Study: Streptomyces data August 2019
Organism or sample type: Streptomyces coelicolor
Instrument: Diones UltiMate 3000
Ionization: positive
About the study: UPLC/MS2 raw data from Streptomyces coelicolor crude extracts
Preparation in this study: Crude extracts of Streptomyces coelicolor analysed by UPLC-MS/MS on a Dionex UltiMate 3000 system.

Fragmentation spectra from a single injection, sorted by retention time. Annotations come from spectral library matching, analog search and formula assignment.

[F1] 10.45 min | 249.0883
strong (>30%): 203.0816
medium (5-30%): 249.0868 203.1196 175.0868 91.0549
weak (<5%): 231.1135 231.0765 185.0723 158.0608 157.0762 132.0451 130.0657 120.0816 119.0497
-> Level 3: related to the [M+H]+ ion of (2-oxo-2,3-dihydro-1H-indol-3-yl)acetic acid, O=C(O)CC1C(O)=Nc2ccccc21, with +C2H3NO (+57.0215 Da). That gives C12H12N2O4 ([M+H]+). The scaffold is a hypothesis.
Peak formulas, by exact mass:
  249.0868 = precursor
  231.0765 = C12H11N2O3+ (H2O lost)
  203.0816 = C11H11N2O2+ (CH2O2 lost)
  185.0723 = C11H9N2O+ (CH2O2 + H2O lost)
  175.0868 = C10H11N2O+ (C2H2O3 lost)
  158.0608 = C10H8NO+ (C2H5NO3 lost)
  132.0451 = C8H6NO+
  119.0497 = C8H7O+
  91.0549 = C7H7+

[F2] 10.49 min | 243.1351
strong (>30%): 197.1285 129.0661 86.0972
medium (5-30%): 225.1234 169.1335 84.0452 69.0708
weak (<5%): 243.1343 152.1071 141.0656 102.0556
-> Likely formula C11H18N2O4 ([M+H]+, ion C11H19N2O4+). Likely class: Carboxylic acids and derivatives. Estimated probability 0.84.
Peak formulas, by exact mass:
  243.1343 = precursor
  225.1234 = C11H17N2O3+ (H2O lost)
  197.1285 = C10H17N2O2+ (CH2O2 lost)
  169.1335 = C9H17N2O+ (C2H2O3 lost)
  129.0661 = C5H9N2O2+
  86.0972 = C5H12N+
  84.0452 = C4H6NO+
  69.0708 = C5H9+
Ranked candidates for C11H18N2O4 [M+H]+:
  7% 3-(5-butan-2-yl-3,6-dioxopiperazin-2-yl)propanoic acid, CCC(C)C1NC(=O)C(CCC(=O)O)NC1=O
  6% PyroglutamylIsoleucine, CCC(C)C(NC(=O)C1CCC(=O)N1)C(=O)O
  5% Pyroglutamylleucine, CC(C)CC(NC(=O)C1CCC(=O)N1)C(=O)O
  82% not listed

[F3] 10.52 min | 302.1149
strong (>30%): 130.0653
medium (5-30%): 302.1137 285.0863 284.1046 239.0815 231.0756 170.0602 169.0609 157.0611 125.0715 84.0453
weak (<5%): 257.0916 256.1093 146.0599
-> Likely formula C15H15N3O4 ([M+H]+, ion C15H16N3O4+). Estimated probability 0.88.
Peak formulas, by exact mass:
  302.1137 = precursor
  285.0863 = C15H13N2O4+ (NH3 lost)
  284.1046 = C15H14N3O3+ (H2O lost)
  239.0815 = C14H11N2O2+ (CH5NO2 lost)
  170.0602 = C11H8NO+
  169.0609 = C7H9N2O3+
  157.0611 = C6H9N2O3+
  130.0653 = C9H8N+
  125.0715 = C6H9N2O+
  84.0453 = C4H6NO+

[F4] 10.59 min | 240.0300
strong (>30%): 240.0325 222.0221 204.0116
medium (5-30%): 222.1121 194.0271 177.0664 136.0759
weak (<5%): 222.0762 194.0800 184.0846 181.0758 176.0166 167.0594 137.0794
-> No confident match or formula.

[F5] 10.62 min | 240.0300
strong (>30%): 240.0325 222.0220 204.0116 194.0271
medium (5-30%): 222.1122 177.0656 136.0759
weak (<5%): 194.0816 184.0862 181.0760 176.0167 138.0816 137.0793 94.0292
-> Unknown.

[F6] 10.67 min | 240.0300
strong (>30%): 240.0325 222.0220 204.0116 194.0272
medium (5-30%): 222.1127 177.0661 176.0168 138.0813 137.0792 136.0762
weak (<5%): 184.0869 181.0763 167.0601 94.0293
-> Unassigned.

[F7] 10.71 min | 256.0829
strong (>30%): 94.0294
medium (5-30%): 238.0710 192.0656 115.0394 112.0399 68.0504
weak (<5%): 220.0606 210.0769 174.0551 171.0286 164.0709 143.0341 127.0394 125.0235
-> Likely formula C11H13NO6 ([M+H]+, ion C11H14NO6+). Estimated probability 0.86.
Peak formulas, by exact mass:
  238.0710 = C11H12NO5+ (H2O lost)
  192.0656 = C10H10NO3+ (CH2O2 + H2O lost)
  174.0551 = C10H8NO2+ (CH6O4 lost)
  115.0394 = C5H7O3+
  112.0399 = C5H6NO2+
  94.0294 = C5H4NO+
  68.0504 = C4H6N+

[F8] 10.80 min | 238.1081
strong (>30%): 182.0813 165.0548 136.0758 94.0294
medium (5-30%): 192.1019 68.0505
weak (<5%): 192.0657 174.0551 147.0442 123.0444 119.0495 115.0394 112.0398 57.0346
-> Level 2: C12H15NO4 | [M+H]+ | CCC(=O)NC(Cc1ccc(O)cc1)C(=O)O.
Peak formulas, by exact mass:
  192.1019 = C11H14NO2+ (CH2O2 lost)
  192.0657 = C10H10NO3+ (C2H6O lost)
  182.0813 = C9H12NO3+ (piece *NC(Cc1ccc(O)cc1)C(=O)O)
  174.0551 = C10H8NO2+ (C2H8O2 lost)
  165.0548 = C9H9O3+ (piece *C(Cc1ccc(O)cc1)C(=O)O)
  147.0442 = C9H7O2+ (C3H9NO2 lost)
  136.0758 = C8H10NO+ tyrosine immonium
  123.0444 = C7H7O2+
  119.0495 = C8H7O+
  115.0394 = C5H7O3+
  112.0398 = C5H6NO2+
  94.0294 = C5H4NO+
  68.0505 = C4H6N+
  57.0346 = C3H5O+

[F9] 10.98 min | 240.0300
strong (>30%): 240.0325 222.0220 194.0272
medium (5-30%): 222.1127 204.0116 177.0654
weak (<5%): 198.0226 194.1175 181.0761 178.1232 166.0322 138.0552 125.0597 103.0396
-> Not annotated.

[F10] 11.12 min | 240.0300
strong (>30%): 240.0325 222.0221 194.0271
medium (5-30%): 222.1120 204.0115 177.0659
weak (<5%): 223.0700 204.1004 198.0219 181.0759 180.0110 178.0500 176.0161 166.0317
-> Unknown.

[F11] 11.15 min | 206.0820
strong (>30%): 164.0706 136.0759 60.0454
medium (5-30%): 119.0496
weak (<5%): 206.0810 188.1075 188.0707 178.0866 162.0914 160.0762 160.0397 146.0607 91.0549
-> The ion is C11H12NO3+. Estimated probability 1.00.
Peak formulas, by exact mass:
  206.0810 = precursor
  164.0706 = C9H10NO2+ (C2H2O lost)
  136.0759 = C8H10NO+ (C3H2O2 lost)
  119.0496 = C8H7O+ (C3H5NO2 lost)
  60.0454 = C2H6NO+

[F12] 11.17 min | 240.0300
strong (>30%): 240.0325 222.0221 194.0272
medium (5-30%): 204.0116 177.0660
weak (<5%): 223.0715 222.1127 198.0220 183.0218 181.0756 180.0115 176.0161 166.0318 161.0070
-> No confident match or formula.

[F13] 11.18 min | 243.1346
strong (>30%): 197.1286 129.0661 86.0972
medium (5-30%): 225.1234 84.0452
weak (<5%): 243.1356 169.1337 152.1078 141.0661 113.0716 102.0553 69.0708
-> Likely formula C11H18N2O4 ([M+H]+, ion C11H19N2O4+). Estimated probability 0.84.
Peak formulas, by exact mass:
  243.1356 = precursor
  225.1234 = C11H17N2O3+ (H2O lost)
  197.1286 = C10H17N2O2+ (CH2O2 lost)
  169.1337 = C9H17N2O+ (C2H2O3 lost)
  129.0661 = C5H9N2O2+
  86.0972 = C5H12N+
  84.0452 = C4H6NO+
Ranked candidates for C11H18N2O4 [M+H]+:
  7% 3-(5-butan-2-yl-3,6-dioxopiperazin-2-yl)propanoic acid, CCC(C)C1NC(=O)C(CCC(=O)O)NC1=O
  6% PyroglutamylIsoleucine, CCC(C)C(NC(=O)C1CCC(=O)N1)C(=O)O
  5% Pyroglutamylleucine, CC(C)CC(NC(=O)C1CCC(=O)N1)C(=O)O
  82% not listed

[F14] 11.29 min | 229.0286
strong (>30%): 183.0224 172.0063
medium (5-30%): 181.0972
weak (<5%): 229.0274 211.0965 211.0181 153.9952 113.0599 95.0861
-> Likely formula C8H8N2O4S ([M+H]+, ion C8H9N2O4S+). Estimated probability 0.87.
Peak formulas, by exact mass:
  229.0274 = precursor
  183.0224 = C7H7N2O2S+ (CH2O2 lost)
  172.0063 = C6H6NO3S+ (C2H3NO lost)
Ranked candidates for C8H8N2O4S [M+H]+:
  20% CC(=O)c1nc(C(=O)NCC(=O)O)cs1 (in silico)
  80% not listed

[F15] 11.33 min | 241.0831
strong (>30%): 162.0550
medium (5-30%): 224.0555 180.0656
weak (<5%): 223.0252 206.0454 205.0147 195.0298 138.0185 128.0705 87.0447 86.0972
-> The ion is C10H13N2O5+. Estimated probability 1.00.
Peak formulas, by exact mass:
  224.0555 = C10H10NO5+ (NH3 lost)
  180.0656 = C9H10NO3+ (CH3NO2 lost)
  162.0550 = C9H8NO2+ (CH5NO3 lost)

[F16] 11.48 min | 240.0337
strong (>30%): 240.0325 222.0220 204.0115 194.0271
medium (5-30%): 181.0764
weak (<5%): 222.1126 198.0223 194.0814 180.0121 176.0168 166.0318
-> Likely formula C10H9NO4S ([M+H]+, ion C10H10NO4S+). Estimated probability 0.95.
Peak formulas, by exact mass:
  240.0325 = precursor
  222.0220 = C10H8NO3S+ (H2O lost)
  204.0115 = C10H6NO2S+ (2 H2O lost)
  198.0223 = C8H8NO3S+ (C2H2O lost)
  194.0271 = C9H8NO2S+ (CH2O2 lost)
Ranked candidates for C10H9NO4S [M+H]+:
  19% 3-(1,3-benzothiazol-2-yl)-2,3-dihydroxypropanoic acid, O=C(O)C(O)C(O)c1nc2ccccc2s1
  81% not listed

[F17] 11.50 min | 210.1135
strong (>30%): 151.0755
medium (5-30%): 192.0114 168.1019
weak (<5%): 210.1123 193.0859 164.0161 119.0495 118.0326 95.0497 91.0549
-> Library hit: COc1cc(CCNC(C)=O)ccc1O; C11H15NO3; [M+H]+.
Peak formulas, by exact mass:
  210.1123 = precursor
  193.0859 = C11H13O3+ (NH3 lost)
  168.1019 = C9H14NO2+ (C2H2O lost)
  151.0755 = C9H11O2+ (piece *CCc1ccc(O)c(OC)c1)
  119.0495 = C8H7O+ (C3H9NO2 lost)
  95.0497 = C6H7O+
  91.0549 = C7H7+ benzyl/tropylium

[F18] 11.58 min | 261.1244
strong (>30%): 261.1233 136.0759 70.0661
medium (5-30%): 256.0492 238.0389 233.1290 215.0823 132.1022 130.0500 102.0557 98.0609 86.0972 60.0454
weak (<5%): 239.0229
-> The ion is C14H17N2O3+. Estimated probability 1.00.
Peak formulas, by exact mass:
  261.1233 = precursor
  233.1290 = C13H17N2O2+ (CO lost)
  215.0823 = C12H11N2O2+ (C2H6O lost)
  136.0759 = C8H10NO+
  130.0500 = C5H8NO3+
  102.0557 = C4H8NO2+
  98.0609 = C5H8NO+
  86.0972 = C5H12N+
  70.0661 = C4H8N+
  60.0454 = C2H6NO+

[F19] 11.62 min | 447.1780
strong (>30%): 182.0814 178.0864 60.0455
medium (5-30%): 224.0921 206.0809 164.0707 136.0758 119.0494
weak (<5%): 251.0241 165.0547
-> The ion is C22H27N2O8+. Estimated probability 0.91.
Peak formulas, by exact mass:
  224.0921 = C11H14NO4+
  206.0809 = C11H12NO3+
  182.0814 = C9H12NO3+
  178.0864 = C10H12NO2+
  164.0707 = C9H10NO2+
  136.0758 = C8H10NO+
  119.0494 = C8H7O+
  60.0455 = C2H6NO+
Ranked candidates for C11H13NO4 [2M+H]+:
  12% 3-acetamido-2-hydroxy-3-phenylpropanoic acid, CC(=O)NC(c1ccccc1)C(O)C(=O)O (in silico)
  88% not listed

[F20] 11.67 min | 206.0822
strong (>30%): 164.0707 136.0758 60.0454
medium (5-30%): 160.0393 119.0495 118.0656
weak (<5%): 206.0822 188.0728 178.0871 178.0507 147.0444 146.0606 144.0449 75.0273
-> The ion is C11H12NO3+. May be an in-source fragment. Estimated probability 1.00. May be an in-source fragment of F19.
Peak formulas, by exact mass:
  206.0822 = precursor
  164.0707 = C9H10NO2+ (C2H2O lost)
  160.0393 = C9H6NO2+ (C2H6O lost)
  136.0758 = C8H10NO+ (C3H2O2 lost)
  119.0495 = C8H7O+ (C3H5NO2 lost)
  118.0656 = C8H8N+ (C3H4O3 lost)
  60.0454 = C2H6NO+

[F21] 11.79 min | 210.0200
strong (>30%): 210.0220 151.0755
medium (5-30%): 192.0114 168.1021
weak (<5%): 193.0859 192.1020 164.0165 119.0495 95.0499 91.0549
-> Unassigned.

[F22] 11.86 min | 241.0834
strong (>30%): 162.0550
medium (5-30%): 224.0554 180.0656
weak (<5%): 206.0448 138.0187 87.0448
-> The ion is C10H13N2O5+. Estimated probability 1.00.
Peak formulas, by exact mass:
  224.0554 = C10H10NO5+ (NH3 lost)
  180.0656 = C9H10NO3+ (CH3NO2 lost)
  162.0550 = C9H8NO2+ (CH5NO3 lost)

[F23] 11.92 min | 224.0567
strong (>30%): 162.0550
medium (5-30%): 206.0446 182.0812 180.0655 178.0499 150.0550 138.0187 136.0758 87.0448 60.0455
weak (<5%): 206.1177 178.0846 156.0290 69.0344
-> Likely formula C10H9NO5 ([M+H]+, ion C10H10NO5+). Estimated probability 0.87.
Peak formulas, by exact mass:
  206.0446 = C10H8NO4+ (H2O lost)
  180.0655 = C9H10NO3+ (CO2 lost)
  178.0499 = C9H8NO3+ (CH2O2 lost)
  162.0550 = C9H8NO2+ (CH2O3 lost)
  150.0550 = C8H8NO2+ (C2H2O3 lost)
  138.0187 = C6H4NO3+ (C4H6O2 lost)
  136.0758 = C8H10NO+ (C2O4 lost)
  87.0448 = C4H7O2+
  60.0455 = C2H6NO+

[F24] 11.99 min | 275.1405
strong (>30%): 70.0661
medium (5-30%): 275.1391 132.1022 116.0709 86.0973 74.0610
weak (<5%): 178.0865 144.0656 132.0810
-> Likely formula C15H18N2O3 ([M+H]+, ion C15H19N2O3+). Estimated probability 0.85.
Peak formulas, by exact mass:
  275.1391 = precursor
  132.1022 = C6H14NO2+
  116.0709 = C5H10NO2+
  86.0973 = C5H12N+
  74.0610 = C3H8NO+
  70.0661 = C4H8N+

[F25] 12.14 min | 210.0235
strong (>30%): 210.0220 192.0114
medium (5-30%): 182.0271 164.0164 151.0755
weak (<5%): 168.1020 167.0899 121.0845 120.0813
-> Ion formula probably C9H8NO3S+. Estimated probability 0.72.
Peak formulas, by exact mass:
  210.0220 = precursor
  192.0114 = C9H6NO2S+ (H2O lost)
  182.0271 = C8H8NO2S+ (CO lost)
  164.0164 = C8H6NOS+ (CH2O2 lost)

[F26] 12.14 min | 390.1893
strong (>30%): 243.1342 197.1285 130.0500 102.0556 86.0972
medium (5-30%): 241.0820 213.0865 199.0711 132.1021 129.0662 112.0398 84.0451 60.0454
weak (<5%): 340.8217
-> Likely formula C16H27N3O8 ([M+H]+, ion C16H28N3O8+). Estimated probability 0.99.
Peak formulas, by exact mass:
  243.1342 = C11H19N2O4+
  241.0820 = C10H13N2O5+
  213.0865 = C9H13N2O4+
  199.0711 = C8H11N2O4+
  197.1285 = C10H17N2O2+
  132.1021 = C6H14NO2+
  130.0500 = C5H8NO3+
  129.0662 = C5H9N2O2+
  112.0398 = C5H6NO2+
  102.0556 = C4H8NO2+
  86.0972 = C5H12N+
  84.0451 = C4H6NO+
  60.0454 = C2H6NO+

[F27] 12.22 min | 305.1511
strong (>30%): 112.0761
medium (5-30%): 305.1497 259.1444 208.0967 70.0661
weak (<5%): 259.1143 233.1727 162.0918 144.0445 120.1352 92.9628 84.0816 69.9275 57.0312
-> C16H21N2O4+ fits the precursor and fragments; [M+H]+ of C16H20N2O4. Structure not assigned.
Peak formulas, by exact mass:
  305.1497 = precursor
  259.1444 = C15H19N2O2+ (CH2O2 lost)
  208.0967 = C11H14NO3+ (C5H7NO lost)
  112.0761 = C6H10NO+
  84.0816 = C5H10N+
  70.0661 = C4H8N+

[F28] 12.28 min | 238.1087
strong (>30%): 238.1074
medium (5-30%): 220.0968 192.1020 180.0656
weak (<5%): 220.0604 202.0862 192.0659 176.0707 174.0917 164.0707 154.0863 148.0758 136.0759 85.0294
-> The ion is C12H16NO4+. Estimated probability 1.00.
Peak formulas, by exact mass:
  238.1074 = precursor
  220.0968 = C12H14NO3+ (H2O lost)
  192.1020 = C11H14NO2+ (CH2O2 lost)
  192.0659 = C10H10NO3+ (C2H6O lost)
  180.0656 = C9H10NO3+ (C3H6O lost)
  176.0707 = C10H10NO2+ (C2H6O2 lost)
  174.0917 = C11H12NO+ (CH2O2 + H2O lost)
  164.0707 = C9H10NO2+ (C3H6O2 lost)
  154.0863 = C8H12NO2+ (C4H4O2 lost)
  148.0758 = C9H10NO+ (C3H6O3 lost)
  136.0759 = C8H10NO+

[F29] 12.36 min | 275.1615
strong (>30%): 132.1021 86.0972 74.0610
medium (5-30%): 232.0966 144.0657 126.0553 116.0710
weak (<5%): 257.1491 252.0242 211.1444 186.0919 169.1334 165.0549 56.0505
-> Likely formula C12H22N2O5 ([M+H]+, ion C12H23N2O5+). Likely class: Carboxylic acids and derivatives. Estimated probability 1.00.
Peak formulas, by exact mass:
  165.0549 = C9H9O3+
  144.0657 = C6H10NO3+
  132.1021 = C6H14NO2+
  126.0553 = C6H8NO2+
  116.0710 = C5H10NO2+
  86.0972 = C5H12N+
  74.0610 = C3H8NO+

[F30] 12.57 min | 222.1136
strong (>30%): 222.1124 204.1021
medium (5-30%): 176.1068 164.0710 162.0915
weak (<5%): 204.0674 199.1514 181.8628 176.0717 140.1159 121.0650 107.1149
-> Likely formula C12H15NO3 ([M+H]+, ion C12H16NO3+). Estimated probability 0.95.
Peak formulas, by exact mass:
  222.1124 = precursor
  204.1021 = C12H14NO2+ (H2O lost)
  176.1068 = C11H14NO+ (CH2O2 lost)
  176.0717 = C10H10NO2+ (C2H6O lost)
  164.0710 = C9H10NO2+ (C3H6O lost)
  162.0915 = C10H12NO+ (C2H4O2 lost)

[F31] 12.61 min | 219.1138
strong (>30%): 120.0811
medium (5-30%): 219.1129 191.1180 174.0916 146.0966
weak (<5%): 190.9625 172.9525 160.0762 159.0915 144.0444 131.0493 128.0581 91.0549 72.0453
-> The ion is C12H15N2O2+. Estimated probability 1.00.
Peak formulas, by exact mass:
  219.1129 = precursor
  191.1180 = C11H15N2O+ (CO lost)
  174.0916 = C11H12NO+ (CH3NO lost)
  146.0966 = C10H12N+ (C2H3NO2 lost)
  120.0811 = C8H10N+ (C4H5NO2 lost)
Ranked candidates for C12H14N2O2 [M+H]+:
  46% Cyclo(L-Phe-Ala), CC1NC(=O)C(Cc2ccccc2)NC1=O
  54% not listed

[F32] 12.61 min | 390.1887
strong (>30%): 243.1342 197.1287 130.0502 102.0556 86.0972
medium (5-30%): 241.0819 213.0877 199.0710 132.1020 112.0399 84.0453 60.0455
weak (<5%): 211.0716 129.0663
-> Likely formula C16H27N3O8 ([M+H]+, ion C16H28N3O8+). Estimated probability 0.99.
Peak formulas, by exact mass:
  243.1342 = C11H19N2O4+
  241.0819 = C10H13N2O5+
  213.0877 = C9H13N2O4+
  199.0710 = C8H11N2O4+
  197.1287 = C10H17N2O2+
  132.1020 = C6H14NO2+
  130.0502 = C5H8NO3+
  112.0399 = C5H6NO2+
  102.0556 = C4H8NO2+
  86.0972 = C5H12N+
  84.0453 = C4H6NO+
  60.0455 = C2H6NO+

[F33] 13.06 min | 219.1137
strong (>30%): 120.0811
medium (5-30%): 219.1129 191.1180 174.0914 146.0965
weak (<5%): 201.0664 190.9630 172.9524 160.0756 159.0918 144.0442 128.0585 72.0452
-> The ion is C12H15N2O2+. Estimated probability 1.00.
Peak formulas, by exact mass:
  219.1129 = precursor
  191.1180 = C11H15N2O+ (CO lost)
  174.0914 = C11H12NO+ (CH3NO lost)
  146.0965 = C10H12N+ (C2H3NO2 lost)
  120.0811 = C8H10N+ (C4H5NO2 lost)
Ranked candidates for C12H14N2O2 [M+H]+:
  46% Cyclo(L-Phe-Ala), CC1NC(=O)C(Cc2ccccc2)NC1=O
  54% not listed
